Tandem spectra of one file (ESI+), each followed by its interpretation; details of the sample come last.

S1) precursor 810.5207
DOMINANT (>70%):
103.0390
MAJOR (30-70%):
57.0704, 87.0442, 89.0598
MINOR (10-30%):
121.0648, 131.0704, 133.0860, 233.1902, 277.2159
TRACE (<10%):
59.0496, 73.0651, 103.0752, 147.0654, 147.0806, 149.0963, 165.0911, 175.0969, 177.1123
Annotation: Ion C40H76NO15+, likely [M+NH4]+ of C40H72O15; structure open. Confidence 0.96. RT = 6.4 min.
Peak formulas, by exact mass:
- 277.2159 C18H29O2+
- 233.1902 C16H25O+
- 177.1123 C8H17O4+
- 175.0969 C8H15O4+
- 165.0911 C10H13O2+
- 147.0806 C10H11O+
- 147.0654 C6H11O4+
- 131.0704 C6H11O3+
- 121.0648 C8H9O+
- 103.0390 C4H7O3+
- 89.0598 C4H9O2+
- 87.0442 C4H7O2+
- 59.0496 C3H7O+
- 57.0704 C4H9+
Candidates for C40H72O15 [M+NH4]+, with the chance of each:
- CCCCCCCCc1ccc(OCCOCCOCCOCCOCCOCCOCCOCCOCCOCCOCCOCCOCC(=O)O)cc1 (0.18)
- CC(C)(C)CC(C)(C)c1ccc(OCCOCCOCCOCCOCCOCCOCCOCCOCCOCCOCCOCCOCC(=O)O)cc1 (in silico) (0.16)
- other (0.66)

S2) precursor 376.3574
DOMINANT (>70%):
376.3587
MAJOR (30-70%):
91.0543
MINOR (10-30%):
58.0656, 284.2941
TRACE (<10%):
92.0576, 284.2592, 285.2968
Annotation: Ion C25H46NO+, likely [M]+ of C25H46NO; structure open. Class: Benzene and substituted derivatives. Confidence 0.97. RT = 6.0 min.
Peak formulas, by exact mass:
- 376.3587 C25H46NO+ precursor
- 284.2941 C18H38NO+ (loss of C7H8)
- 91.0543 C7H7+
- 58.0656 C3H8N+
Candidates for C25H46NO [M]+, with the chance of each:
- C[N+](C)(CCCCCCCCCCCCCCCCO)Cc1ccccc1 (in silico) (0.18)
- other (0.82)

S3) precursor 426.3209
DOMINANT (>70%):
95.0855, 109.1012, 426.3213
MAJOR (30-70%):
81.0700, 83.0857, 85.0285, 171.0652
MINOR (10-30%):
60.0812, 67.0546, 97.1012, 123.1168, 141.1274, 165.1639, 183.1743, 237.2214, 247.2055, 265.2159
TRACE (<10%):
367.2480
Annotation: CAR 17:2;O, C24H43NO5, [M+H]+; acylcarnitine by its class-specific fragments. RT = 5.9 min.
Peak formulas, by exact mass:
- 426.3213 C24H44NO5+ precursor
- 367.2480 C21H35O5+ (loss of C3H9N)
- 265.2159 C17H29O2+
- 247.2055 C17H27O+
- 237.2214 C16H29O+
- 183.1743 C12H23O+
- 171.0652 C8H11O4+
- 165.1639 C12H21+
- 141.1274 C9H17O+
- 123.1168 C9H15+
- 109.1012 C8H13+
- 97.1012 C7H13+
- 95.0855 C7H11+
- 85.0285 C4H5O2+
- 83.0857 C6H11+
- 81.0700 C6H9+
- 67.0546 C5H7+
- 60.0812 C3H10N+

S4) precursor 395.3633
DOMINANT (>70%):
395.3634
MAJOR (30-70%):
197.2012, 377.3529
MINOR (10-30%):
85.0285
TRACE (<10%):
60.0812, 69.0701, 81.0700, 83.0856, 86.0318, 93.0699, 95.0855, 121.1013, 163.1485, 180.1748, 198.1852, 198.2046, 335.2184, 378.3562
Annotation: Ion formula probably C24H47N2O2+. Confidence 0.83. RT = 6.0 min.
Peak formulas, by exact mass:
- 395.3634 C24H47N2O2+ precursor
- 377.3529 C24H45N2O+ (loss of H2O)
- 198.1852 C12H24NO+
- 197.2012 C12H25N2+
- 180.1748 C12H22N+
- 121.1013 C9H13+
- 95.0855 C7H11+
- 93.0699 C7H9+
- 85.0285 C4H5O2+
- 81.0700 C6H9+
- 60.0812 C3H10N+

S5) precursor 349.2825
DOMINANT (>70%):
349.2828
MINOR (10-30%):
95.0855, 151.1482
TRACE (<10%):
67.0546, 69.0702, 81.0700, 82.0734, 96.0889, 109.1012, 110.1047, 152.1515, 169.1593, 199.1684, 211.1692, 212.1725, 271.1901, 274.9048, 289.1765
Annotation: Ion C19H38N2NaO2+, likely [M+Na]+ of C19H38N2O2; structure open. Class: Carboximidic acids and derivatives. Another ion of the same compound would help confirm this. Confidence 0.92. RT = 6.0 min.
Peak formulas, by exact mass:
- 349.2828 C19H38N2NaO2+ precursor
- 211.1692 C13H23O2+
- 199.1684 C12H23O2+
- 169.1593 C11H21O+
- 151.1482 C11H19+
- 109.1012 C8H13+
- 95.0855 C7H11+
- 81.0700 C6H9+
- 69.0702 C5H9+
- 67.0546 C5H7+

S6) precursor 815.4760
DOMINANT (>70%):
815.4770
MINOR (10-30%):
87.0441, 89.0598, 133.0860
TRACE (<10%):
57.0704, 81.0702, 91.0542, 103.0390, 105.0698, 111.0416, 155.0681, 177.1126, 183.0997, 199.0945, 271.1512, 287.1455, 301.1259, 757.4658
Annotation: Ion C40H72NaO15+, likely [M+Na]+ of C40H72O15; structure open. Another ion of the same compound would help confirm this. Confidence 0.92. RT = 6.4 min.
Peak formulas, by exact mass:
- 815.4770 C40H72NaO15+ precursor
- 301.1259 C12H22NaO7+
- 287.1455 C12H24NaO6+
- 271.1512 C12H24NaO5+
- 199.0945 C8H16NaO4+
- 183.0997 C8H16NaO3+
- 177.1126 C8H17O4+
- 155.0681 C6H12NaO3+
- 111.0416 C4H8NaO2+
- 105.0698 C8H9+
- 103.0390 C4H7O3+
- 91.0542 C7H7+
- 89.0598 C4H9O2+
- 87.0441 C4H7O2+
- 81.0702 C6H9+
- 57.0704 C4H9+

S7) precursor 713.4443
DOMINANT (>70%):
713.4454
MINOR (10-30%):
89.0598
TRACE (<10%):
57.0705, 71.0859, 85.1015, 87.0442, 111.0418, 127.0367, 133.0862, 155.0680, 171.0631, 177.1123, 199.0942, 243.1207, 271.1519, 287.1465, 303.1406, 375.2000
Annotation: Ion C36H66NaO12+, likely [M+Na]+ of C36H66O12; structure open. Confidence 0.92. RT = 6.3 min.
Peak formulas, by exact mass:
- 713.4454 C36H66NaO12+ precursor
- 303.1406 C12H24NaO7+
- 287.1465 C12H24NaO6+
- 271.1519 C12H24NaO5+
- 243.1207 C10H20NaO5+
- 199.0942 C8H16NaO4+
- 177.1123 C8H17O4+
- 171.0631 C6H12NaO4+
- 155.0680 C6H12NaO3+
- 127.0367 C4H8NaO3+
- 111.0418 C4H8NaO2+
- 89.0598 C4H9O2+
- 87.0442 C4H7O2+
- 85.1015 C6H13+
- 71.0859 C5H11+
- 57.0705 C4H9+
Candidates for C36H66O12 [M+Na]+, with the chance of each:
- CCCCCCCCc1ccc(OCCOCCOCCOCCOCCOCCOCCOCCOCCOCCOCCO)cc1 (0.28)
- Octoxynol-11, CC(C)(C)CC(C)(C)c1ccc(OCCOCCOCCOCCOCCOCCOCCOCCOCCOCCOCCO)cc1 (0.21)
- other (0.51)

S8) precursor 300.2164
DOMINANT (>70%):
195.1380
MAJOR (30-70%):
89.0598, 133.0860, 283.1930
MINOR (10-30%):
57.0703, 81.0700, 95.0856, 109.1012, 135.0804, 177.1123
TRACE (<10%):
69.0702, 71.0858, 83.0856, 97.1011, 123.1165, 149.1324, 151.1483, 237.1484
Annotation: Ion C16H30NO4+, likely [M+NH4]+ of C16H26O4; structure open. Confidence 0.98. RT = 5.9 min.
Peak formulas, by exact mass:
- 237.1484 C14H21O3+ (loss of C2H9NO)
- 195.1380 C12H19O2+
- 151.1483 C11H19+
- 149.1324 C11H17+
- 135.0804 C9H11O+
- 123.1165 C9H15+
- 109.1012 C8H13+
- 97.1011 C7H13+
- 95.0856 C7H11+
- 83.0856 C6H11+
- 81.0700 C6H9+
- 71.0858 C5H11+
- 69.0702 C5H9+
- 57.0703 C4H9+

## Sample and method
Organism: Homo sapiens
Acquired on: Q Exactive
Study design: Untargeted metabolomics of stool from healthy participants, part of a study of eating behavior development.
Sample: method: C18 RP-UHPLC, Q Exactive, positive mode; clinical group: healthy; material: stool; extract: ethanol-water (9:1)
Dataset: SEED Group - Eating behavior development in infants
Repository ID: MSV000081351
